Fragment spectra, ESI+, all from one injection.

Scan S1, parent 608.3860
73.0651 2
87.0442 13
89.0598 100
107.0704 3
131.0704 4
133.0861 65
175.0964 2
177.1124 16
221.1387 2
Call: Level 3: C26H54O14 | [M+NH4]+ | HO-PEG13-OH or isomer | OCCOCCOCCOCCOCCOCCOCCOCCOCCOCCOCCOCCOCCO. Elutes at 2.2 min.
Peaks:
  m/z 73.0651 C4H9O+
  m/z 87.0442 C4H7O2+
  m/z 89.0598 C4H9O2+
  m/z 133.0861 C6H13O3+
  m/z 177.1124 C8H17O4+
  m/z 221.1387 C10H21O5+

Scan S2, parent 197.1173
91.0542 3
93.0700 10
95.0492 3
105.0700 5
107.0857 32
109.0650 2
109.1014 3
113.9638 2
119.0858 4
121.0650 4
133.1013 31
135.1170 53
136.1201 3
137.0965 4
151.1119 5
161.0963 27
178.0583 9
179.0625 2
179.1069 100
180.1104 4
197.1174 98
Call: [M+H]+, C11H16O3, CC1(C)CC(O)CC2(C)OC(=O)C=C12, Loliolide [level 2]. Belongs to Organoheterocyclic compounds / Benzofurans. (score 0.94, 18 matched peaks). Elutes at 2.2 min.
Peaks:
  m/z 91.0542 C7H7+
  m/z 93.0700 C7H9+
  m/z 95.0492 C6H7O+
  m/z 105.0700 C8H9+
  m/z 107.0857 C8H11+
  m/z 109.0650 C7H9O+
  m/z 109.1014 C8H13+
  m/z 119.0858 C9H11+
  m/z 121.0650 C8H9O+
  m/z 133.1013 C10H13+
  m/z 135.1170 C10H15+
  m/z 137.0965 C9H13O+
  m/z 151.1119 C10H15O+
  m/z 161.0963 C11H13O+
  m/z 179.1069 C11H15O2+
  m/z 197.1174 C11H17O3+ (precursor)

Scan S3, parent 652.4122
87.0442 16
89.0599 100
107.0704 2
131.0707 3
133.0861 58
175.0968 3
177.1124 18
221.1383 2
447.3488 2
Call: Tentative: HO-PEG14-OH (C28H58O15, [M+NH4]+), OCCOCCOCCOCCOCCOCCOCCOCCOCCOCCOCCOCCOCCOCCO, or a close isomer. Elutes at 2.2 min.
Peaks:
  m/z 87.0442 C4H7O2+
  m/z 89.0599 C4H9O2+
  m/z 131.0707 C6H11O3+
  m/z 133.0861 C6H13O3+
  m/z 175.0968 C8H15O4+
  m/z 177.1124 C8H17O4+
  m/z 221.1383 C10H21O5+

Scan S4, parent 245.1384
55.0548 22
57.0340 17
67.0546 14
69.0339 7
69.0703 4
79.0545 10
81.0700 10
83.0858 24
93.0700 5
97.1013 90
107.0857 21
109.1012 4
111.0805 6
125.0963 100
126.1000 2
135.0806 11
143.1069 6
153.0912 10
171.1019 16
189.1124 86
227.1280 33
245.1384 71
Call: The ion is C12H21O5+. (p = 1.00). Elutes at 2.2 min.
Peaks:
  m/z 55.0548 C4H7+
  m/z 57.0340 C3H5O+
  m/z 67.0546 C5H7+
  m/z 69.0339 C4H5O+
  m/z 79.0545 C6H7+
  m/z 81.0700 C6H9+
  m/z 83.0858 C6H11+
  m/z 93.0700 C7H9+
  m/z 97.1013 C7H13+
  m/z 107.0857 C8H11+
  m/z 111.0805 C7H11O+
  m/z 125.0963 C8H13O+
  m/z 135.0806 C9H11O+
  m/z 143.1069 C8H15O2+
  m/z 153.0912 C9H13O2+
  m/z 171.1019 C9H15O3+
  m/z 189.1124 C9H17O4+
  m/z 227.1280 C12H19O4+
  m/z 245.1384 C12H21O5+ (precursor)

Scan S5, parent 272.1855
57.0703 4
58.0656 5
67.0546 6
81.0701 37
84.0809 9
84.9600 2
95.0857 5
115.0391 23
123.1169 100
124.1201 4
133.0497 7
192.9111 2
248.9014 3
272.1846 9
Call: The ion is C14H26NO4+. (p = 1.00). Elutes at 2.3 min.
Peaks:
  m/z 58.0656 C3H8N+
  m/z 67.0546 C5H7+
  m/z 81.0701 C6H9+
  m/z 84.0809 C5H10N+
  m/z 95.0857 C7H11+
  m/z 115.0391 C5H7O3+
  m/z 123.1169 C9H15+
  m/z 133.0497 C5H9O4+
  m/z 272.1846 C14H26NO4+ (precursor)

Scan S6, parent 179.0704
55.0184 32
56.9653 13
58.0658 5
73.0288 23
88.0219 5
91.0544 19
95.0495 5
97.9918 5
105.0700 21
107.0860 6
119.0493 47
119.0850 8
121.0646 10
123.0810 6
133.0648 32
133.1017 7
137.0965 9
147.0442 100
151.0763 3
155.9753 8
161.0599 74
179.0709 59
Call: Formula C10H10O3, ion [M+H]+. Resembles Coniferyl aldehyde (COc1cc(C=CC=O)ccc1O) but not peak for peak; possibly an isomer. Compound class: Benzenoids > Phenols. Elutes at 2.3 min.
Peaks:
  m/z 55.0184 C3H3O+
  m/z 91.0544 C7H7+
  m/z 95.0495 C6H7O+
  m/z 105.0700 C8H9+
  m/z 119.0493 C8H7O+
  m/z 121.0646 C8H9O+
  m/z 123.0810 C8H11O+
  m/z 133.0648 C9H9O+
  m/z 147.0442 C9H7O2+
  m/z 151.0763 C9H11O2+
  m/z 161.0599 C10H9O2+
  m/z 179.0709 C10H11O3+ (precursor)

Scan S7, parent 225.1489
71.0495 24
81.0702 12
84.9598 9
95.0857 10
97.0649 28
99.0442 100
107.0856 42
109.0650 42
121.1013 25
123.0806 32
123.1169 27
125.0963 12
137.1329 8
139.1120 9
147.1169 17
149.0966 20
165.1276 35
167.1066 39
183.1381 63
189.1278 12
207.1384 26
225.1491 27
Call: The ion is C13H21O3+. (p = 1.00). Elutes at 2.3 min.
Peaks:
  m/z 71.0495 C4H7O+
  m/z 81.0702 C6H9+
  m/z 95.0857 C7H11+
  m/z 97.0649 C6H9O+
  m/z 99.0442 C5H7O2+
  m/z 107.0856 C8H11+
  m/z 109.0650 C7H9O+
  m/z 121.1013 C9H13+
  m/z 123.0806 C8H11O+
  m/z 123.1169 C9H15+
  m/z 125.0963 C8H13O+
  m/z 137.1329 C10H17+
  m/z 139.1120 C9H15O+
  m/z 147.1169 C11H15+
  m/z 149.0966 C10H13O+
  m/z 165.1276 C11H17O+
  m/z 167.1066 C10H15O2+
  m/z 183.1381 C11H19O2+
  m/z 189.1278 C13H17O+
  m/z 207.1384 C13H19O2+
  m/z 225.1491 C13H21O3+ (precursor)

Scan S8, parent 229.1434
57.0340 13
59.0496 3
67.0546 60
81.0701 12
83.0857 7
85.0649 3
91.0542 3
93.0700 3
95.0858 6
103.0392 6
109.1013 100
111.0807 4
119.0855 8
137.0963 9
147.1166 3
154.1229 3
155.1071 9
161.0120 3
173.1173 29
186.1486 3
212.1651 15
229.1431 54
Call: C12H21O4+; most likely C12H20O4 as [M+H]+. No structure assigned. (p = 0.94). Elutes at 2.4 min.
Peaks:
  m/z 57.0340 C3H5O+
  m/z 67.0546 C5H7+
  m/z 81.0701 C6H9+
  m/z 83.0857 C6H11+
  m/z 95.0858 C7H11+
  m/z 103.0392 C4H7O3+
  m/z 109.1013 C8H13+
  m/z 119.0855 C9H11+
  m/z 137.0963 C9H13O+
  m/z 155.1071 C9H15O2+
  m/z 173.1173 C9H17O3+
  m/z 229.1431 C12H21O4+ (precursor)

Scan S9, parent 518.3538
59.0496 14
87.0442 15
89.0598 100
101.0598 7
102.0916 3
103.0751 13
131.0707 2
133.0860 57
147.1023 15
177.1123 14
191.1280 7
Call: C23H52NO11+; most likely C23H48O11 as [M+NH4]+. No structure assigned. Class: Organooxygen compounds. (p = 0.97). Elutes at 2.4 min.
Peaks:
  m/z 59.0496 C3H7O+
  m/z 87.0442 C4H7O2+
  m/z 89.0598 C4H9O2+
  m/z 101.0598 C5H9O2+
  m/z 103.0751 C5H11O2+
  m/z 133.0860 C6H13O3+
  m/z 147.1023 C7H15O3+
  m/z 177.1123 C8H17O4+
  m/z 191.1280 C9H19O4+

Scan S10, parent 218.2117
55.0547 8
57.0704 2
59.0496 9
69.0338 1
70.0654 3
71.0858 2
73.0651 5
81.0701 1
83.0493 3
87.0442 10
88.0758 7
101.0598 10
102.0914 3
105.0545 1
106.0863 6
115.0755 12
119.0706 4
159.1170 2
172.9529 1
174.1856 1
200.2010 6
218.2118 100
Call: The ion is C12H28NO2+. Class: Fatty Acyls. (p = 0.98). Elutes at 2.4 min.
Peaks:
  m/z 55.0547 C4H7+
  m/z 57.0704 C4H9+
  m/z 59.0496 C3H7O+
  m/z 69.0338 C4H5O+
  m/z 71.0858 C5H11+
  m/z 73.0651 C4H9O+
  m/z 81.0701 C6H9+
  m/z 83.0493 C5H7O+
  m/z 87.0442 C4H7O2+
  m/z 101.0598 C5H9O2+
  m/z 115.0755 C6H11O2+
  m/z 174.1856 C10H24NO+
  m/z 200.2010 C12H26NO+
  m/z 218.2118 C12H28NO2+ (precursor)

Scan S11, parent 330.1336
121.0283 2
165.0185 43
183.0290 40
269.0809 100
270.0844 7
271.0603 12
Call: Tentative composition C18H20NO5+. (p = 0.73). Elutes at 2.5 min.
Peaks:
  m/z 165.0185 C8H5O4+
  m/z 183.0290 C8H7O5+
  m/z 269.0809 C16H13O4+
  m/z 271.0603 C15H11O5+

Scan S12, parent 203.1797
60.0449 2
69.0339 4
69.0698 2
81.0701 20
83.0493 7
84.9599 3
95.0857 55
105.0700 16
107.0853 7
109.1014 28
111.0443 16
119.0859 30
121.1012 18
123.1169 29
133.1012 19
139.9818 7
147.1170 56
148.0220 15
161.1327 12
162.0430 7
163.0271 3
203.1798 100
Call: The ion is C15H23+. (p = 1.00). Elutes at 2.5 min.
Peaks:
  m/z 69.0698 C5H9+
  m/z 81.0701 C6H9+
  m/z 95.0857 C7H11+
  m/z 105.0700 C8H9+
  m/z 107.0853 C8H11+
  m/z 109.1014 C8H13+
  m/z 119.0859 C9H11+
  m/z 121.1012 C9H13+
  m/z 123.1169 C9H15+
  m/z 133.1012 C10H13+
  m/z 147.1170 C11H15+
  m/z 161.1327 C12H17+
  m/z 203.1798 C15H23+ (precursor)

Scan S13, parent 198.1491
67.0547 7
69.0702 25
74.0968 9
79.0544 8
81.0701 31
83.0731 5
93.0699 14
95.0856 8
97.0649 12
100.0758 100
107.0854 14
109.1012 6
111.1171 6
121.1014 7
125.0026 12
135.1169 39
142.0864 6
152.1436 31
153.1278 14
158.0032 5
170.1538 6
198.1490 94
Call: The ion is C11H20NO2+. (p = 0.95). Elutes at 2.5 min.
Peaks:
  m/z 67.0547 C5H7+
  m/z 69.0702 C5H9+
  m/z 74.0968 C4H12N+
  m/z 79.0544 C6H7+
  m/z 81.0701 C6H9+
  m/z 93.0699 C7H9+
  m/z 95.0856 C7H11+
  m/z 97.0649 C6H9O+
  m/z 100.0758 C5H10NO+
  m/z 107.0854 C8H11+
  m/z 109.1012 C8H13+
  m/z 111.1171 C8H15+
  m/z 121.1014 C9H13+
  m/z 135.1169 C10H15+
  m/z 142.0864 C7H12NO2+
  m/z 152.1436 C10H18N+
  m/z 153.1278 C10H17O+
  m/z 170.1538 C10H20NO+
  m/z 198.1490 C11H20NO2+ (precursor)

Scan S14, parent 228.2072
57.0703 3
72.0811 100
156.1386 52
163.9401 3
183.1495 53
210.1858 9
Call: The ion is C12H26N3O+. (p = 0.92). Elutes at 2.5 min.
Peaks:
  m/z 72.0811 C4H10N+
  m/z 156.1386 C9H18NO+
  m/z 183.1495 C10H19N2O+

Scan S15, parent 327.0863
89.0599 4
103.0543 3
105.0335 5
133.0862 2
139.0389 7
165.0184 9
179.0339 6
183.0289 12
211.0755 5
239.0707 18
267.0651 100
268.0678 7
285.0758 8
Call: C18H15O6+; most likely C18H14O6 as [M+H]+. No structure assigned. (p = 0.71). Elutes at 2.6 min.
Peaks:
  m/z 105.0335 C7H5O+
  m/z 139.0389 C7H7O3+
  m/z 165.0184 C8H5O4+
  m/z 179.0339 C9H7O4+
  m/z 183.0289 C8H7O5+
  m/z 211.0755 C14H11O2+
  m/z 239.0707 C15H11O3+
  m/z 267.0651 C16H11O4+
  m/z 285.0758 C16H13O5+

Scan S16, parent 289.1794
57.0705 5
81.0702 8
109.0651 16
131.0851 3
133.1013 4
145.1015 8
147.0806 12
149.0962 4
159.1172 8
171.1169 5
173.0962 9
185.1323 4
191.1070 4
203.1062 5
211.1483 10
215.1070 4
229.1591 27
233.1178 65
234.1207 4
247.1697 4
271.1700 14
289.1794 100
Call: The ion is C18H25O3+. (p = 0.99). Elutes at 2.6 min.
Peaks:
  m/z 57.0705 C4H9+
  m/z 81.0702 C6H9+
  m/z 109.0651 C7H9O+
  m/z 131.0851 C10H11+
  m/z 133.1013 C10H13+
  m/z 145.1015 C11H13+
  m/z 147.0806 C10H11O+
  m/z 149.0962 C10H13O+
  m/z 159.1172 C12H15+
  m/z 171.1169 C13H15+
  m/z 173.0962 C12H13O+
  m/z 185.1323 C14H17+
  m/z 191.1070 C12H15O2+
  m/z 203.1062 C13H15O2+
  m/z 211.1483 C16H19+
  m/z 215.1070 C14H15O2+
  m/z 229.1591 C16H21O+
  m/z 233.1178 C14H17O3+
  m/z 247.1697 C16H23O2+
  m/z 271.1700 C18H23O2+
  m/z 289.1794 C18H25O3+ (precursor)

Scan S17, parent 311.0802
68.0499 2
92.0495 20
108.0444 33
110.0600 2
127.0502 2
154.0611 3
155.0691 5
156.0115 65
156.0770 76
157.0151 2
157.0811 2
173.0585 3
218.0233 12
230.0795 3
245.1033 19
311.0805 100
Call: C12H14N4O4S, seen as [M+H]+. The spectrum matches Sulfadimethoxine, COc1cc(NS(=O)(=O)c2ccc(N)cc2)nc(OC)n1 (MSI level 2). Ambiguous: Sulfadoxine (COc1ncnc(NS(=O)(=O)c2ccc(N)cc2)c1OC) fits too. Class: Benzenoids > Benzene and substituted derivatives. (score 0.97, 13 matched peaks). Elutes at 2.6 min.
Peaks:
  m/z 92.0495 C6H6N+
  m/z 108.0444 C6H6NO+
  m/z 110.0600 C6H8NO+
  m/z 127.0502 C5H7N2O2+
  m/z 154.0611 C6H8N3O2+
  m/z 156.0115 C6H6NO2S+
  m/z 156.0770 C6H10N3O2+
  m/z 218.0233 C6H8N3O4S+
  m/z 245.1033 C12H13N4O2+
  m/z 311.0805 C12H15N4O4S+ (precursor)

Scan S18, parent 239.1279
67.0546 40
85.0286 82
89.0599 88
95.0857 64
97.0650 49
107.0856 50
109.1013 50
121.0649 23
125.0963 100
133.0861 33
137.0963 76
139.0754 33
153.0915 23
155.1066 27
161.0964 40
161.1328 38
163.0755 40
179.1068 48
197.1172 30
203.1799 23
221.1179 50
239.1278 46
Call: Ion C13H19O4+; neutral C13H18O4, RDBE 5; structure open. Elutes at 2.6 min.
Peaks:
  m/z 67.0546 C5H7+
  m/z 85.0286 C4H5O2+
  m/z 89.0599 C4H9O2+
  m/z 95.0857 C7H11+
  m/z 97.0650 C6H9O+
  m/z 107.0856 C8H11+
  m/z 109.1013 C8H13+
  m/z 121.0649 C8H9O+
  m/z 125.0963 C8H13O+
  m/z 133.0861 C6H13O3+
  m/z 137.0963 C9H13O+
  m/z 139.0754 C8H11O2+
  m/z 153.0915 C9H13O2+
  m/z 155.1066 C9H15O2+
  m/z 161.0964 C11H13O+
  m/z 161.1328 C12H17+
  m/z 163.0755 C10H11O2+
  m/z 179.1068 C11H15O2+
  m/z 197.1172 C11H17O3+
  m/z 221.1179 C13H17O3+
  m/z 239.1278 C13H19O4+ (precursor)

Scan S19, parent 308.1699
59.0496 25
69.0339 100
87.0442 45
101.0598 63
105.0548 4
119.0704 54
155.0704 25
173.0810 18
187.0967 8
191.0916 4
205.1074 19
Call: C13H26NO7+; most likely C13H22O7 as [M+NH4]+. No structure assigned. Class: Carboxylic acids and derivatives. (p = 1.00). Elutes at 2.7 min.
Peaks:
  m/z 59.0496 C3H7O+
  m/z 69.0339 C4H5O+
  m/z 87.0442 C4H7O2+
  m/z 101.0598 C5H9O2+
  m/z 119.0704 C5H11O3+
  m/z 155.0704 C8H11O3+
  m/z 173.0810 C8H13O4+
  m/z 187.0967 C9H15O4+
  m/z 191.0916 C8H15O5+
  m/z 205.1074 C9H17O5+
Possible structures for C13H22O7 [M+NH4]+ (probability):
  COC(=O)CC(C)OC(=O)CC(C)OC(=O)CC(C)O: 46%
  other: 54%

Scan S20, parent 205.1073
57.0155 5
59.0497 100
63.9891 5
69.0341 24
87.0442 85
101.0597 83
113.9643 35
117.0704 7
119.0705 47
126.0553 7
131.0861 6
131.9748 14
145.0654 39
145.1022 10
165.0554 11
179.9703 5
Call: C9H17O5+; most likely C9H16O5 as [M+H]+. No structure assigned. (p = 0.95). Elutes at 2.7 min.
Peaks:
  m/z 59.0497 C3H7O+
  m/z 69.0341 C4H5O+
  m/z 87.0442 C4H7O2+
  m/z 101.0597 C5H9O2+
  m/z 119.0705 C5H11O3+
Possible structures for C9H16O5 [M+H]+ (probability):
  [(2R)-4-methoxy-4-oxobutan-2-yl] (3R)-3-hydroxybutanoate, COC(=O)CC(C)OC(=O)CC(C)O (in silico): 11%
  other: 89%

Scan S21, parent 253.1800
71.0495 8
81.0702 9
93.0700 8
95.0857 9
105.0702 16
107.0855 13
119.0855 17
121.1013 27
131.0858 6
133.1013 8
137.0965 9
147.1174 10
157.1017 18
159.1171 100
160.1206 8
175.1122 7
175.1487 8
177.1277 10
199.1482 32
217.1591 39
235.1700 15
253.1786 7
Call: C15H25O3+; most likely C15H24O3 as [M+H]+. No structure assigned. (p = 0.81). Elutes at 2.7 min.
Peaks:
  m/z 71.0495 C4H7O+
  m/z 81.0702 C6H9+
  m/z 93.0700 C7H9+
  m/z 95.0857 C7H11+
  m/z 105.0702 C8H9+
  m/z 107.0855 C8H11+
  m/z 119.0855 C9H11+
  m/z 121.1013 C9H13+
  m/z 131.0858 C10H11+
  m/z 133.1013 C10H13+
  m/z 137.0965 C9H13O+
  m/z 147.1174 C11H15+
  m/z 157.1017 C12H13+
  m/z 159.1171 C12H15+
  m/z 175.1122 C12H15O+
  m/z 175.1487 C13H19+
  m/z 177.1277 C12H17O+
  m/z 199.1482 C15H19+
  m/z 217.1591 C15H21O+
  m/z 235.1700 C15H23O2+
  m/z 253.1786 C15H25O3+ (precursor)

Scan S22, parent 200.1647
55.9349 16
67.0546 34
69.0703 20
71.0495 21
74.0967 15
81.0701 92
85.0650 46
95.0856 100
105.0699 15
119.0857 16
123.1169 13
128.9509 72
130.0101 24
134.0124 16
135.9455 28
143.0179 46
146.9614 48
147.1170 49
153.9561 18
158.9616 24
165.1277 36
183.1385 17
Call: The ion is C11H22NO2+. (p = 0.96). Elutes at 2.7 min.
Peaks:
  m/z 67.0546 C5H7+
  m/z 69.0703 C5H9+
  m/z 71.0495 C4H7O+
  m/z 81.0701 C6H9+
  m/z 85.0650 C5H9O+
  m/z 95.0856 C7H11+
  m/z 105.0699 C8H9+
  m/z 119.0857 C9H11+
  m/z 123.1169 C9H15+
  m/z 147.1170 C11H15+
  m/z 165.1277 C11H17O+
  m/z 183.1385 C11H19O2+

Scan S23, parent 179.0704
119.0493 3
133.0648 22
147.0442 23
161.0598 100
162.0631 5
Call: The ion is C10H11O3+. (p = 1.00). Elutes at 2.8 min.
Peaks:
  m/z 133.0648 C9H9O+
  m/z 147.0442 C9H7O2+
  m/z 161.0598 C10H9O2+

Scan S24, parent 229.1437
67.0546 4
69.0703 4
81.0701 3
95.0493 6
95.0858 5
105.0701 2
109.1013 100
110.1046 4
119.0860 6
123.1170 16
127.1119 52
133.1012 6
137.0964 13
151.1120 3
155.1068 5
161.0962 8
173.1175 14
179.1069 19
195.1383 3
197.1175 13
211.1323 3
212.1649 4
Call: C12H21O4+; most likely C12H20O4 as [M+H]+. No structure assigned. Class: Keto acids and derivatives. (p = 0.99). Elutes at 2.8 min.
Peaks:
  m/z 67.0546 C5H7+
  m/z 95.0493 C6H7O+
  m/z 95.0858 C7H11+
  m/z 109.1013 C8H13+
  m/z 119.0860 C9H11+
  m/z 123.1170 C9H15+
  m/z 127.1119 C8H15O+
  m/z 133.1012 C10H13+
  m/z 137.0964 C9H13O+
  m/z 155.1068 C9H15O2+
  m/z 161.0962 C11H13O+
  m/z 173.1175 C9H17O3+
  m/z 179.1069 C11H15O2+
  m/z 197.1175 C11H17O3+

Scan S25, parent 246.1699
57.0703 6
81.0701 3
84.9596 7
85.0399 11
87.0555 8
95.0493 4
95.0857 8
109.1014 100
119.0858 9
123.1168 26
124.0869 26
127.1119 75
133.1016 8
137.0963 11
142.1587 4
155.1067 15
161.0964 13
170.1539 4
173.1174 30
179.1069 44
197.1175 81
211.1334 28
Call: C12H24NO4+; most likely C12H20O4 as [M+NH4]+. No structure assigned. Class: Keto acids and derivatives. (p = 0.98). Elutes at 2.8 min.
Peaks:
  m/z 57.0703 C4H9+
  m/z 95.0493 C6H7O+
  m/z 95.0857 C7H11+
  m/z 109.1014 C8H13+
  m/z 119.0858 C9H11+
  m/z 123.1168 C9H15+
  m/z 127.1119 C8H15O+
  m/z 133.1016 C10H13+
  m/z 137.0963 C9H13O+
  m/z 155.1067 C9H15O2+
  m/z 161.0964 C11H13O+
  m/z 170.1539 C10H20NO+
  m/z 173.1174 C9H17O3+
  m/z 179.1069 C11H15O2+
  m/z 197.1175 C11H17O3+
  m/z 211.1334 C12H19O3+

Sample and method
Source given for the study: environmental samples
MS platform: Q Exactive
Preparation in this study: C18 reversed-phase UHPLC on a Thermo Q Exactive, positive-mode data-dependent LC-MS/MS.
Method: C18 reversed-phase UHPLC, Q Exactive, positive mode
Study: EMP 500 Metabolomics
